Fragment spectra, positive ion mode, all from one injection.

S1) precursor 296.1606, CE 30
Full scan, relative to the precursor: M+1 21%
strong (>30%): 296.161 [C14H22N3O4+ (precursor)]
medium (5-30%): 84.081 [C5H10N+] 86.097 [C5H12N+] 114.066 [C4H8N3O+] 125.071 [C6H9N2O+] 129.102 [C6H13N2O+] 130.086 [C6H12NO2+] 254.150 [C12H20N3O3+] 278.150 [C14H20N3O3+]
weak (<5%): 60.045 [C2H6NO+] 70.065 [C4H8N+] 72.081 [C4H10N+] 108.045 [C6H6NO+] 126.091 [C7H12NO+] 152.057 [C7H8N2O2+•] 167.082 [C8H11N2O2+] 189.123 [C8H17N2O3+] 191.118 [C11H15N2O+] 208.145 [C11H18N3O+] 209.128 [C11H17N2O2+] 236.139 [C12H18N3O2+] 278.111
Interpretation: Best ion formula, uncertain: C14H22N3O4+. (p = 0.86). Eluted at 112 s.

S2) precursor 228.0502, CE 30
strong (>30%): 139.039 [C7H7O3+] 228.050 [C9H10NO6+ (precursor)]
medium (5-30%): 68.050 [C4H6N+] 74.024 [C2H4NO2+] 84.045 [C4H6NO+] 96.045 [C5H6NO+] 110.060 [C6H8NO+] 111.044 [C6H7O2+] 114.055 [C5H8NO2+] 138.055 [C7H8NO2+] 154.050 [C7H8NO3+] 156.066 [C7H10NO3+] 168.029 [C7H6NO4+] 182.045 [C8H8NO4+] 186.040 [C7H8NO5+] 200.055 [C8H10NO5+]
weak (<5%): 70.065 86.097 97.029 124.039 127.039 [C6H7O3+] 210.040 [C9H8NO5+]
Interpretation: Composition C9H10NO6+; not identified further. Likely class: Carboxylic acids and derivatives. (p = 0.99). Eluted at 113 s.

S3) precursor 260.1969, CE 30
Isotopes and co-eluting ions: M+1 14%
strong (>30%): 84.081 [C5H10N+] 260.197 [C12H26N3O3+ (precursor)]
medium (5-30%): 72.081 86.097 [C5H12N+] 101.107 [C5H13N2+] 129.102 [C6H13N2O+] 143.118 147.113 [C6H15N2O2+] 171.113 243.170 [C12H23N2O3+]
weak (<5%): 83.061 130.086 [C6H12NO2+] 157.133 161.092 185.128 197.165 [C11H21N2O+] 242.186 [C12H24N3O2+]
Interpretation: Level 2: H-Lys-Leu-OH | C12H25N3O3 | [M+H]+ | NCCCCC(N)C(=O)NC(CC(C)C)C(=O)O Alternative with the same formula: Lysyl-Isoleucine (CCC(C)C(NC(=O)C(N)CCCCN)C(=O)O). Eluted at 111 s.

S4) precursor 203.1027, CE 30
strong (>30%): 86.097 [C5H12N+]
medium (5-30%): 114.055 [C5H8NO2+]
weak (<5%): 69.070 72.044 [C3H6NO+] 84.081 90.055 203.106
Interpretation: Ion C8H15N2O4+, likely [M+H]+ of C8H14N2O4; structure open. (p = 0.92). Eluted at 114 s.
Candidates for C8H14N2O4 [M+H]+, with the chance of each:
- 8% 3-(3-acetamidopropanoylamino)propanoic acid, CC(=O)NCCC(=O)NCCC(=O)O
- 5% 2-[[(2S)-2-acetamidopropanoyl]amino]propanoic acid, CC(=O)NC(C)C(=O)NC(C)C(=O)O
- 4% 2-(3-acetamidopropanoylamino)propanoic acid, CC(=O)NCCC(=O)NC(C)C(=O)O (in silico)
- 83% none of these

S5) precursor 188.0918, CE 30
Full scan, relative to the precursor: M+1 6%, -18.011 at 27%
strong (>30%): 84.045 [C4H6NO+] 170.081 [C8H12NO3+]
medium (5-30%): 70.029 [C3H4NO+] 124.076 [C7H10NO+] 128.071 [C6H10NO2+] 142.086 [C7H12NO2+] 188.093 [C8H14NO4+ (precursor)]
weak (<5%): 74.024 82.065 84.081 [C5H10N+] 86.097 96.081 [C6H10N+] 100.076 129.101 129.111 130.086 147.113 152.071 171.132
Interpretation: Ion C8H14NO4+, likely [M+H]+ of C8H13NO4; structure open. Likely class: Carboxylic acids and derivatives. (p = 0.91). Eluted at 112 s.
Candidates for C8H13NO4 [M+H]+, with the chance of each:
- 10% 4-amino-5-oxo-5-prop-2-enoxypentanoic acid, C=CCOC(=O)C(N)CCC(=O)O
- 5% 2-(prop-2-enylamino)pentanedioic acid, C=CCNC(CCC(=O)O)C(=O)O
- 85% none of these

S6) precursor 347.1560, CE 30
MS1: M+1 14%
strong (>30%): 70.029 [C3H4NO+] 72.081 [C4H10N+] 185.056 [C7H9N2O4+] 230.077 [C8H12N3O5+] 284.124 [C12H18N3O5+] 312.119 [C13H18N3O6+]
medium (5-30%): 87.056 [C3H7N2O+] 115.050 [C4H7N2O2+] 141.102 [C7H13N2O+] 152.071 [C8H10NO2+] 157.061 [C6H9N2O3+] 169.097 [C8H13N2O2+] 184.072 [C7H10N3O3+] 198.076 [C9H12NO4+] 202.082 [C7H12N3O4+] 212.067 [C8H10N3O4+] 215.102 [C9H15N2O4+] 231.061 [C8H11N2O6+] 266.114 [C12H16N3O4+] 329.145 [C13H21N4O6+] 330.130 [C13H20N3O7+] 347.155 [C13H23N4O7+ (precursor)]
Interpretation: Ion C13H23N4O7+, likely [M+H]+ of C13H22N4O7; structure open. (p = 0.99). Eluted at 114 s.

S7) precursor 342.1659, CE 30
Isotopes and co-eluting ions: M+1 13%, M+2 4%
strong (>30%): 219.113 [C12H15N2O2+] 265.118 [C13H17N2O4+] 307.129 [C15H19N2O5+]
medium (5-30%): 70.065 [C4H8N+] 84.081 [C5H10N+] 130.086 [C6H12NO2+] 202.086 [C12H12NO2+] 244.097 [C14H14NO3+] 261.124 [C14H17N2O3+] 264.135 [C13H18N3O3+] 325.140 [C15H21N2O6+] 342.167 [C15H24N3O6+ (precursor)]
weak (<5%): 116.071 [C5H10NO2+] 150.055 176.107 [C11H14NO+] 192.065 200.108 218.119 237.122 279.135 [C14H19N2O4+] 282.145 289.118
Interpretation: Ion C15H24N3O6+; neutral C15H23N3O6, RDBE 6; structure open. Eluted at 111 s.

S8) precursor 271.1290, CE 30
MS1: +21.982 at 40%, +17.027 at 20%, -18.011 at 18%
strong (>30%): 271.129 [C12H19N2O5+ (precursor)]
medium (5-30%): 70.065 [C4H8N+] 84.081 [C5H10N+] 175.087 [C10H11N2O+] 189.102 [C11H13N2O+] 217.097 [C12H13N2O2+] 235.108 [C12H15N2O3+] 253.118 [C12H17N2O4+]
weak (<5%): 61.028 [C2H5O2+] 86.097 [C5H12N+] 116.070 [C5H10NO2+] 131.061 [C8H7N2+] 145.076 [C9H9N2+] 147.092 [C9H11N2+] 159.092 [C10H11N2+] 161.108 [C10H13N2+] 163.086 [C9H11N2O+] 187.087 [C11H11N2O+] 193.097 [C10H13N2O2+] 205.097 [C11H13N2O2+] 207.112 [C11H15N2O2+] 223.107 [C11H15N2O3+]
Interpretation: Ion C12H19N2O5+, likely [M+H]+ of C12H18N2O5; structure open. (p = 0.97). Eluted at 114 s.
Candidates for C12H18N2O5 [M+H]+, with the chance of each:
- 27% OCC(O)C=Cc1cnc(CC(O)C(O)CO)cn1
- 73% none of these

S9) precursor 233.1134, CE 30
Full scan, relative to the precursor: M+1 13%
strong (>30%): 70.029 [C3H4NO+] 72.081 [C4H10N+] 118.086 [C5H12NO2+] 187.108 [C8H15N2O3+] 233.113 [C9H17N2O5+ (precursor)]
medium (5-30%): 70.065 [C4H8N+] 74.024 [C2H4NO2+] 141.102 [C7H13N2O+] 215.103 [C9H15N2O4+]
weak (<5%): 55.055 84.081 88.040 [C3H6NO2+] 116.071 120.065 128.071 156.077 169.098 170.081 213.123
Interpretation: Ion C9H17N2O5+, likely [M+H]+ of C9H16N2O5; structure open. (p = 0.99). Eluted at 113 s.
Candidates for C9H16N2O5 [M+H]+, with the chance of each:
- 46% CC(C)C(NC(=O)CC(N)C(=O)O)C(=O)O
- 17% Aspartyl-Valine, CC(C)C(NC(=O)C(N)CC(=O)O)C(=O)O
- 37% none of these

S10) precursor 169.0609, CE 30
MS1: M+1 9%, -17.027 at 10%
strong (>30%): 152.034 [C7H6NO3+] 169.061 [C7H9N2O3+ (precursor)]
medium (5-30%): 126.055 [C6H8NO2+]
weak (<5%): 55.018 70.066 80.050 [C5H6N+] 84.045 84.081 96.044 109.064 110.896 116.966 124.039 138.906 142.110 151.086
Interpretation: Composition C7H9N2O3+; not identified further. (p = 1.00). Eluted at 111 s.

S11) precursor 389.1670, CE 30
strong (>30%): 60.045 [C2H6NO+] 70.065 [C4H8N+] 74.060 [C3H8NO+] 116.070 [C5H10NO2+] 274.103 [C10H16N3O6+] 371.156 [C15H23N4O7+]
medium (5-30%): 84.045 [C4H6NO+] 84.081 [C5H10N+] 86.097 [C5H12N+] 105.066 [C3H9N2O2+] 129.102 [C6H13N2O+] 130.086 [C6H12NO2+] 145.061 [C5H9N2O3+] 147.076 [C5H11N2O3+] 173.056 [C6H9N2O4+] 210.087 [C9H12N3O3+] 216.098 [C8H14N3O4+] 228.098 [C9H14N3O4+] 246.108 [C9H16N3O5+] 256.093 [C10H14N3O5+] 256.126 353.144
Interpretation: Ion C15H25N4O8+, likely [M+H]+ of C15H24N4O8; structure open. (p = 1.00). Eluted at 114 s.

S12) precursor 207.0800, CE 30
strong (>30%): 104.053 [C4H10NS+] 113.071 [C5H9N2O+] 133.032 [C5H9O2S+] 150.059 [C5H12NO2S+] 159.077 [C6H11N2O3+]
medium (5-30%): 56.050 [C3H6N+] 84.081 [C5H10N+] 161.075 [C6H13N2OS+] 207.079 [C7H15N2O3S+ (precursor)]
weak (<5%): 61.011 [C2H5S+] 68.050 [C4H6N+] 70.065 [C4H8N+] 72.081 [C4H10N+] 86.097 [C5H12N+] 102.055 [C4H8NO2+] 110.071 129.103 [C6H13N2O+] 141.066 [C6H9N2O2+] 143.070 155.977 183.972 190.053 [C7H12NO3S+]
Interpretation: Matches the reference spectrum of Glycyl-dl-methionine. Formula C7H14N2O3S, ion [M+H]+, structure NCC(=O)NC(CCSC)C(=O)O. Eluted at 113 s.

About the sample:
Instrument: Thermo Q Exactive Orbitrap
Run type: pooled QC
Sample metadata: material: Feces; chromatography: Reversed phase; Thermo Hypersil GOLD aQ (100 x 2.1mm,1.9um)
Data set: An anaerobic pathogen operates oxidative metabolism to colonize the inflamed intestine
